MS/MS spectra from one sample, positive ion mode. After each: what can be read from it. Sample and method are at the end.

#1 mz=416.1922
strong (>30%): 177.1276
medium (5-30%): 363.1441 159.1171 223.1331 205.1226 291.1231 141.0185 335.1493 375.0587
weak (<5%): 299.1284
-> Ion C19H30NO9+, likely [M+NH4]+ of C19H26O9; structure open. Estimated probability 0.97. CE 20.
Annotated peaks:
  m/z 141.0185 C6H5O4+
  m/z 159.1171 C12H15+
  m/z 177.1276 C12H17O+
  m/z 205.1226 C13H17O2+
  m/z 223.1331 C13H19O3+
  m/z 291.1231 C16H19O5+
  m/z 335.1493 C18H23O6+
  m/z 363.1441 C19H23O7+

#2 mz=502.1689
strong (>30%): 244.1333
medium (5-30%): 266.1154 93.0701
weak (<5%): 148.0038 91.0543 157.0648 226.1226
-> Ion C23H29NNaO10+, likely [M+Na]+ of C23H29NO10; structure open. This ion alone may not settle the call. Estimated probability 0.92. CE 50.
Annotated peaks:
  m/z 93.0701 C7H9+
  m/z 244.1333 C15H18NO2+
  m/z 266.1154 C15H17NNaO2+

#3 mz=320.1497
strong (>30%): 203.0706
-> Composition C17H22NO5+; not identified further. Estimated probability 0.99. CE 25.
Annotated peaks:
  m/z 203.0706 C12H11O3+

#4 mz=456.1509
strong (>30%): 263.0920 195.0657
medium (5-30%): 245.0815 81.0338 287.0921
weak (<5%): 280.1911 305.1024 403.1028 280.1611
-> Ion C20H26NO11+, likely [M+NH4]+ of C20H22O11; structure open. Class: Organooxygen compounds. Estimated probability 0.99. CE 20.
Annotated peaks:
  m/z 81.0338 C5H5O+
  m/z 195.0657 C10H11O4+
  m/z 245.0815 C14H13O4+
  m/z 263.0920 C14H15O5+
  m/z 287.0921 C16H15O5+

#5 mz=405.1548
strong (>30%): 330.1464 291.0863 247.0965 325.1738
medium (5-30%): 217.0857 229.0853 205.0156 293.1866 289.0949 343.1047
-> Composition C21H25O8+; not identified further. Estimated probability 0.96. CE 20.
Annotated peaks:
  m/z 217.0857 C13H13O3+
  m/z 229.0853 C14H13O3+
  m/z 247.0965 C14H15O4+
  m/z 291.0863 C15H15O6+
  m/z 330.1464 C19H22O5+•

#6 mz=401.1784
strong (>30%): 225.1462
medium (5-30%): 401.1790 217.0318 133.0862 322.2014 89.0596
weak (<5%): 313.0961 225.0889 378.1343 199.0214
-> Ion C17H30NaO9+, likely [M+Na]+ of C17H30O9; structure open. Estimated probability 0.93. CE 20.
Annotated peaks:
  m/z 89.0596 C4H9O2+
  m/z 133.0862 C6H13O3+
  m/z 217.0318 C6H10NaO7+
  m/z 225.1462 C11H22NaO3+
  m/z 401.1790 C17H30NaO9+ precursor

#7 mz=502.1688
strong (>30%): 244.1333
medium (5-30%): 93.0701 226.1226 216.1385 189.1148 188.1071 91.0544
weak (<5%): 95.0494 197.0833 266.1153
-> Ion C23H29NNaO10+, likely [M+Na]+ of C23H29NO10; structure open. This ion alone may not settle the call. Estimated probability 0.92. CE 60.
Annotated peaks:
  m/z 91.0544 C7H7+
  m/z 93.0701 C7H9+
  m/z 95.0494 C6H7O+
  m/z 188.1071 C12H14NO+
  m/z 216.1385 C14H18NO+
  m/z 226.1226 C15H16NO+
  m/z 244.1333 C15H18NO2+

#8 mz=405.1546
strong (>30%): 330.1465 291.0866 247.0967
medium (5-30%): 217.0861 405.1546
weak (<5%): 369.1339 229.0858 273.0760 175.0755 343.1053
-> Composition C21H25O8+; not identified further. Estimated probability 0.96. CE 20.
Annotated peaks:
  m/z 217.0861 C13H13O3+
  m/z 229.0858 C14H13O3+
  m/z 247.0967 C14H15O4+
  m/z 273.0760 C15H13O5+
  m/z 291.0866 C15H15O6+
  m/z 330.1465 C19H22O5+•
  m/z 369.1339 C21H21O6+
  m/z 405.1546 C21H25O8+ precursor

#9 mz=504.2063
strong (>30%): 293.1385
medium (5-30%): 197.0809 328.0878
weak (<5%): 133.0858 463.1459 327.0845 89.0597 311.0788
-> Ion C22H34NO12+, likely [M+NH4]+ of C22H30O12; structure open. Estimated probability 0.94. CE 20.
Annotated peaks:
  m/z 197.0809 C10H13O4+
  m/z 293.1385 C16H21O5+
  m/z 328.0878 C10H18NO11+

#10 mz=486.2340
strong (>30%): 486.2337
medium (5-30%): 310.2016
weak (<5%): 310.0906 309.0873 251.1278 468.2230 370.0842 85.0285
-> Composition C23H36NO10+; not identified further. Estimated probability 0.98. CE 15.
Annotated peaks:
  m/z 251.1278 C14H19O4+
  m/z 310.2016 C17H28NO4+
  m/z 468.2230 C23H34NO9+
  m/z 486.2337 C23H36NO10+ precursor

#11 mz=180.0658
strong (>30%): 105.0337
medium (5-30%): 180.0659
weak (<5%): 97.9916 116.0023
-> Composition C9H10NO3+; not identified further. Estimated probability 1.00. CE 15.
Annotated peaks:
  m/z 105.0337 C7H5O+
  m/z 180.0659 C9H10NO3+ precursor

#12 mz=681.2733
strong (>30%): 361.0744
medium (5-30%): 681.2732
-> Ion C31H46NaO15+, likely [M+Na]+ of C31H46O15; structure open. This ion alone may not settle the call. Estimated probability 0.92. CE 20.
Annotated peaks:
  m/z 361.0744 C12H18NaO11+
  m/z 681.2732 C31H46NaO15+ precursor

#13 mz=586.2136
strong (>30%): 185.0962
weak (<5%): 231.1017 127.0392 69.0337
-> Ion C26H36NO14+, likely [M+NH4]+ of C26H32O14; structure open. Estimated probability 0.99. CE 40.
Annotated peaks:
  m/z 185.0962 C13H13O+

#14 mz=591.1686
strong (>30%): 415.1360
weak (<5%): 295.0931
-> Ion C26H32NaO14+, likely [M+Na]+ of C26H32O14; structure open. Estimated probability 0.98. CE 40.
Annotated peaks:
  m/z 415.1360 C20H24NaO8+

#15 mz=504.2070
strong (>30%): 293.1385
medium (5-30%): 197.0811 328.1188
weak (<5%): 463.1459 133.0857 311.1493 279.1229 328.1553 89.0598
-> Ion C22H34NO12+, likely [M+NH4]+ of C22H30O12; structure open. Estimated probability 0.93. CE 20.
Annotated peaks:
  m/z 197.0811 C10H13O4+
  m/z 293.1385 C16H21O5+

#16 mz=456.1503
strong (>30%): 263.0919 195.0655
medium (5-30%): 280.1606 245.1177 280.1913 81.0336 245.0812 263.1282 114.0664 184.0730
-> Ion C20H26NO11+, likely [M+NH4]+ of C20H22O11; structure open. Estimated probability 0.93. CE 20.
Annotated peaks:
  m/z 81.0336 C5H5O+
  m/z 195.0655 C10H11O4+
  m/z 245.0812 C14H13O4+
  m/z 245.1177 C15H17O3+
  m/z 263.0919 C14H15O5+
  m/z 263.1282 C15H19O4+

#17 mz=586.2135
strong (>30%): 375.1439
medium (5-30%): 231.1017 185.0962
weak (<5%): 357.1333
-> Ion C26H36NO14+, likely [M+NH4]+ of C26H32O14; structure open. Estimated probability 0.95. CE 15.
Annotated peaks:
  m/z 185.0962 C13H13O+
  m/z 231.1017 C14H15O3+
  m/z 375.1439 C20H23O7+

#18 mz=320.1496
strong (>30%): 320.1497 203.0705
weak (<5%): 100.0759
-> Composition C17H22NO5+; not identified further. Estimated probability 0.98. CE 10.
Annotated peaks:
  m/z 203.0705 C12H11O3+
  m/z 320.1497 C17H22NO5+ precursor

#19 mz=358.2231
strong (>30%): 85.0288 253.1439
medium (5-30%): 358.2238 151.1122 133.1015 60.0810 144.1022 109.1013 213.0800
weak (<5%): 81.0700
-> Fragments are those of a acylcarnitine. Mass fits CAR 11:2;O2, C18H31NO6, as [M+H]+. CE 30.
Annotated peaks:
  m/z 60.0810 C3H10N+
  m/z 81.0700 C6H9+
  m/z 85.0288 C4H5O2+
  m/z 109.1013 C8H13+
  m/z 133.1015 C10H13+
  m/z 144.1022 C7H14NO2+
  m/z 151.1122 C10H15O+
  m/z 253.1439 C14H21O4+
  m/z 358.2238 C18H32NO6+ precursor

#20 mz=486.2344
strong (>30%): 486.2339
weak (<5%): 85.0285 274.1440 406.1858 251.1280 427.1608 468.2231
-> Tentative composition C23H36NO10+. Estimated probability 0.72. CE 15.
Annotated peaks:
  m/z 85.0285 C4H5O2+
  m/z 251.1280 C14H19O4+
  m/z 274.1440 C16H20NO3+
  m/z 406.1858 C21H28NO7+
  m/z 427.1608 C20H27O10+
  m/z 468.2231 C23H34NO9+
  m/z 486.2339 C23H36NO10+ precursor

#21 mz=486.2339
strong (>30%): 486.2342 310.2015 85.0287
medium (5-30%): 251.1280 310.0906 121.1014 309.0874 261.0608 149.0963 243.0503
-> Composition C23H36NO10+; not identified further. Estimated probability 0.98. CE 25.
Annotated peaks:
  m/z 85.0287 C4H5O2+
  m/z 121.1014 C9H13+
  m/z 149.0963 C10H13O+
  m/z 243.0503 C10H11O7+
  m/z 251.1280 C14H19O4+
  m/z 261.0608 C10H13O8+
  m/z 310.2015 C17H28NO4+
  m/z 486.2342 C23H36NO10+ precursor

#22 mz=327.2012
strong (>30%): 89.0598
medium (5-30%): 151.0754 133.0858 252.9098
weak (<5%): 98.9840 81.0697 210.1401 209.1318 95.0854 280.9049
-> Best structure, with high confidence: heptaethylene glycol, OCCOCCOCCOCCOCCOCCOCCO (C14H30O8, [M+H]+). Estimated probability 0.94. CE 40.
Candidates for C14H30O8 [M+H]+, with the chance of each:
  94% heptaethylene glycol, OCCOCCOCCOCCOCCOCCOCCO
  6% not listed
Annotated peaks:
  m/z 81.0697 C6H9+
  m/z 89.0598 C4H9O2+ (*CCOCCO)
  m/z 133.0858 C6H13O3+ (*CCOCCOCCO)
  m/z 151.0754 C9H11O2+

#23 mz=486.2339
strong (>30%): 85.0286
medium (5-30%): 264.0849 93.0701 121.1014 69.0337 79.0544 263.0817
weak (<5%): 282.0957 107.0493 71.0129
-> Composition C23H36NO10+; not identified further. Class: Fatty Acyls. Estimated probability 0.97. CE 50.
Annotated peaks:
  m/z 69.0337 C4H5O+
  m/z 79.0544 C6H7+
  m/z 85.0286 C4H5O2+
  m/z 93.0701 C7H9+
  m/z 121.1014 C9H13+

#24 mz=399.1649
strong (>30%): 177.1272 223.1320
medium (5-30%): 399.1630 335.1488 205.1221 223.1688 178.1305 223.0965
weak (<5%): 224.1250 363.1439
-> Ion C19H27O9+, likely [M+H]+ of C19H26O9; structure open. Estimated probability 0.91. CE 10.
Annotated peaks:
  m/z 177.1272 C12H17O+
  m/z 205.1221 C13H17O2+
  m/z 223.0965 C12H15O4+
  m/z 223.1688 C14H23O2+
  m/z 335.1488 C18H23O6+
  m/z 399.1630 C19H27O9+ precursor

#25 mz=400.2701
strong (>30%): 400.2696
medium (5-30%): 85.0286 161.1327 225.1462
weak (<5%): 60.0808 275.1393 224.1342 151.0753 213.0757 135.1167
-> CAR 14:2;O2, C21H37NO6, [M+H]+; acylcarnitine by its class-specific fragments. CE 25.
Annotated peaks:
  m/z 60.0808 C3H10N+
  m/z 85.0286 C4H5O2+
  m/z 135.1167 C10H15+
  m/z 151.0753 C9H11O2+
  m/z 161.1327 C12H17+
  m/z 213.0757 C10H13O5+
  m/z 400.2696 C21H38NO6+ precursor

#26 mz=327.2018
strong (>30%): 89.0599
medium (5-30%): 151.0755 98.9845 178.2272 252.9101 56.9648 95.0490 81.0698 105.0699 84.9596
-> Best structure, with high confidence: heptaethylene glycol, OCCOCCOCCOCCOCCOCCOCCO (C14H30O8, [M+H]+). Estimated probability 1.00. CE 50.
Candidates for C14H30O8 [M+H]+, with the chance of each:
  100% heptaethylene glycol, OCCOCCOCCOCCOCCOCCOCCO
  0% not listed
Annotated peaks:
  m/z 81.0698 C6H9+
  m/z 89.0599 C4H9O2+ (*CCOCCO)
  m/z 95.0490 C6H7O+
  m/z 105.0699 C8H9+
  m/z 151.0755 C9H11O2+

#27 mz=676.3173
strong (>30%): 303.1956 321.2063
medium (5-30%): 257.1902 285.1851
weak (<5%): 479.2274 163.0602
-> Ion C31H50NO15+, likely [M+NH4]+ of C31H46O15; structure open. Estimated probability 0.95. CE 20.
Annotated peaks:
  m/z 257.1902 C18H25O+
  m/z 285.1851 C19H25O2+
  m/z 303.1956 C19H27O3+
  m/z 321.2063 C19H29O4+

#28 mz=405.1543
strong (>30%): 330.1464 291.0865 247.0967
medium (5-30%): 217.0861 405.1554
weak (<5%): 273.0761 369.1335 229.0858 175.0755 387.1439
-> Composition C21H25O8+; not identified further. Estimated probability 0.96. CE 20.
Annotated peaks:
  m/z 217.0861 C13H13O3+
  m/z 247.0967 C14H15O4+
  m/z 273.0761 C15H13O5+
  m/z 291.0865 C15H15O6+
  m/z 330.1464 C19H22O5+•
  m/z 369.1335 C21H21O6+
  m/z 405.1554 C21H25O8+ precursor

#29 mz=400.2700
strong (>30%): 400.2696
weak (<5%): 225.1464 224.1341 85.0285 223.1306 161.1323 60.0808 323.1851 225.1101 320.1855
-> acylcarnitine; CAR 14:2;O2; C21H37NO6; [M+H]+. The places of the oxygens and of any double bond are not determined. CE 20.
Annotated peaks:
  m/z 60.0808 C3H10N+
  m/z 85.0285 C4H5O2+
  m/z 161.1323 C12H17+
  m/z 320.1855 C18H26NO4+
  m/z 323.1851 C18H27O5+
  m/z 400.2696 C21H38NO6+ precursor

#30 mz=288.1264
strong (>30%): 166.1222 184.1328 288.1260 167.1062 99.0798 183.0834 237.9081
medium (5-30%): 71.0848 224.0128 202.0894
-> Composition C13H22NO4S+; not identified further. Estimated probability 0.95. CE 25.
Annotated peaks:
  m/z 71.0848 C5H11+
  m/z 99.0798 C6H11O+
  m/z 166.1222 C10H16NO+
  m/z 167.1062 C10H15O2+
  m/z 183.0834 C10H15OS+
  m/z 184.1328 C10H18NO2+
  m/z 202.0894 C9H16NO2S+
  m/z 288.1260 C13H22NO4S+ precursor

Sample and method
Study organism: Homo sapiens
Project: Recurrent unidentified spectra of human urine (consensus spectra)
